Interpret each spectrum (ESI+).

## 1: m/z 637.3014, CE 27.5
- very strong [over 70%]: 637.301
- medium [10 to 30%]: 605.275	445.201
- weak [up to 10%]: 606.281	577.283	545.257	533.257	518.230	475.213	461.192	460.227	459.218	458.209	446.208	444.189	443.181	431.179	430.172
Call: C37H41N4O6+; most likely C37H40N4O6 as [M+H]+. No structure assigned. Likely class: Tetrapyrroles and derivatives.
Candidates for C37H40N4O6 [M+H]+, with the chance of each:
C=CC1=C(C)C2=CC3=NC(=C(CC(=O)OC)C4=NC(=CC5=NC(=CC1=N2)C(C)=C5CC)C(C)=C4C(=O)OC)C(CCC(=O)OC)C3C 0.17
C=Cc1c2[nH]c(c1C)C=C1NC(=C3c4[nH]c(c(C)c4C(=O)C3C(=O)OC)C=c3[nH]c(c(C=O)c3CC)=C2)C(CCC(=O)OCC)C1C 0.09
not listed 0.74
Peak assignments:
430.172 = C34H22+•
431.179 = C34H23+
443.181 = C35H23+
444.189 = C35H24+•
445.201 = C28H29O5+
446.208 = C26H28N3O4+
460.227 = C32H30NO2+
461.192 = C35H25O+
518.230 = C29H32N3O6+
545.257 = C34H33N4O3+
577.283 = C35H37N4O4+
605.275 = C36H37N4O5+
637.301 = precursor

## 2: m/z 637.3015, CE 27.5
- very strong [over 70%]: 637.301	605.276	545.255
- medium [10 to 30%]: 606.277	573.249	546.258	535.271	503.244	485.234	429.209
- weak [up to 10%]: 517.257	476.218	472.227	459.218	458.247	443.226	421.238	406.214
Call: C37H41N4O6+; most likely C37H40N4O6 as [M+H]+. No structure assigned. Likely class: Tetrapyrroles and derivatives.
Candidates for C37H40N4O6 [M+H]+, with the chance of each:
C=Cc1c(C)c2cc3[nH]c(cc4nc(c(CC(=O)OC)c5nc(cc1[nH]2)C(C)=C5C(=O)OC)C(CCC(=O)OC)C4C)c(C)c3C=C 0.23
not listed 0.77
Peak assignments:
406.214 = C24H28N3O3+
429.209 = C29H25N4+
472.227 = C33H30NO2+
476.218 = C27H30N3O5+
517.257 = C30H35N3O5+•
535.271 = C33H35N4O3+
545.255 = C34H33N4O3+
573.249 = C35H33N4O4+
605.276 = C36H37N4O5+
637.301 = precursor

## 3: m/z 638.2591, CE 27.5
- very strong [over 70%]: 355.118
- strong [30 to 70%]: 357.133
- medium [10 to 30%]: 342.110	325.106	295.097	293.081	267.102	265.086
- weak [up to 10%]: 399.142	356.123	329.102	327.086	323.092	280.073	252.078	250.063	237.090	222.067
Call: C34H40NO11+; most likely C34H36O11 as [M+NH4]+. No structure assigned. Likely class: Tannins.
Peak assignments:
265.086 = C17H13O3+
267.102 = C17H15O3+
293.081 = C18H13O4+
295.097 = C18H15O4+
323.092 = C19H15O5+
327.086 = C18H15O6+
329.102 = C18H17O6+
342.110 = C19H18O6+•
355.118 = C20H19O6+
357.133 = C20H21O6+

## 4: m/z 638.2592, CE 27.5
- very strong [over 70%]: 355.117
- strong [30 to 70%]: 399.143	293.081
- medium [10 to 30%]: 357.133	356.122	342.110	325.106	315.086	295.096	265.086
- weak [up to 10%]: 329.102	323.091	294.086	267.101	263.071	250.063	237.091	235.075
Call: C34H40NO11+; most likely C34H36O11 as [M+NH4]+. No structure assigned. Likely class: Tannins.
Peak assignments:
235.075 = C16H11O2+
237.091 = C16H13O2+
263.071 = C17H11O3+
265.086 = C17H13O3+
267.101 = C17H15O3+
293.081 = C18H13O4+
295.096 = C18H15O4+
315.086 = C17H15O6+
329.102 = C18H17O6+
342.110 = C19H18O6+•
355.117 = C20H19O6+
399.143 = C22H23O7+

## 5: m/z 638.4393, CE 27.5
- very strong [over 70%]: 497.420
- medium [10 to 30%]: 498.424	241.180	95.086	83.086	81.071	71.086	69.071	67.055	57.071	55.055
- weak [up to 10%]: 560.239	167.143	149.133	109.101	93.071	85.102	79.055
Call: Ion formula C32H65NO9P+; adduct and structure open. Likely class: Glycerophospholipids.
Peak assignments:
55.055 = C4H7+
57.071 = C4H9+
67.055 = C5H7+
69.071 = C5H9+
71.086 = C5H11+
79.055 = C6H7+
81.071 = C6H9+
83.086 = C6H11+
85.102 = C6H13+
93.071 = C7H9+
95.086 = C7H11+
109.101 = C8H13+
149.133 = C11H17+
167.143 = C11H19O+
241.180 = C14H25O3+
497.420 = C30H57O5+

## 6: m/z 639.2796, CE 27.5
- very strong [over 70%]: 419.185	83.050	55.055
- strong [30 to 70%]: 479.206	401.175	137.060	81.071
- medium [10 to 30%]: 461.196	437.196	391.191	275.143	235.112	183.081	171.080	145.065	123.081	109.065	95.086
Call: Ion formula C35H43O11+; adduct and structure open.
Peak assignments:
55.055 = C4H7+
81.071 = C6H9+
83.050 = C5H7O+
95.086 = C7H11+
109.065 = C7H9O+
123.081 = C8H11O+
137.060 = C8H9O2+
145.065 = C10H9O+
171.080 = C12H11O+
183.081 = C13H11O+
235.112 = C17H15O+
391.191 = C25H27O4+
401.175 = C26H25O4+
419.185 = C26H27O5+
437.196 = C26H29O6+
461.196 = C28H29O6+
479.206 = C28H31O7+

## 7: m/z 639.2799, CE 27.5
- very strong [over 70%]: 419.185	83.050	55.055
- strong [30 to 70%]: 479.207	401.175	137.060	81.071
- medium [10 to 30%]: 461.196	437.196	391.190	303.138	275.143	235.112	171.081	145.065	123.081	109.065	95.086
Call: Ion formula C35H43O11+; adduct and structure open.
Peak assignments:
55.055 = C4H7+
81.071 = C6H9+
83.050 = C5H7O+
95.086 = C7H11+
109.065 = C7H9O+
123.081 = C8H11O+
137.060 = C8H9O2+
145.065 = C10H9O+
171.081 = C12H11O+
235.112 = C17H15O+
275.143 = C20H19O+
303.138 = C21H19O2+
391.190 = C25H27O4+
401.175 = C26H25O4+
419.185 = C26H27O5+
437.196 = C26H29O6+
461.196 = C28H29O6+
479.207 = C28H31O7+

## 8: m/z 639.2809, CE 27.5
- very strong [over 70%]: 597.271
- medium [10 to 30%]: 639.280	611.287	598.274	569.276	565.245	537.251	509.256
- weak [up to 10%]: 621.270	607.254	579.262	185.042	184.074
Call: Ion formula C36H39N4O7+; adduct and structure open. Likely class: Tetrapyrroles and derivatives.
Peak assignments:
509.256 = C31H33N4O3+
537.251 = C32H33N4O4+
565.245 = C33H33N4O5+
569.276 = C33H37N4O5+
579.262 = C34H35N4O5+
597.271 = C34H37N4O6+
611.287 = C35H39N4O6+
639.280 = precursor

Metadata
Source given for the study: Schisandra chinensis
Mass spectrometer: Q Exactive
Dataset: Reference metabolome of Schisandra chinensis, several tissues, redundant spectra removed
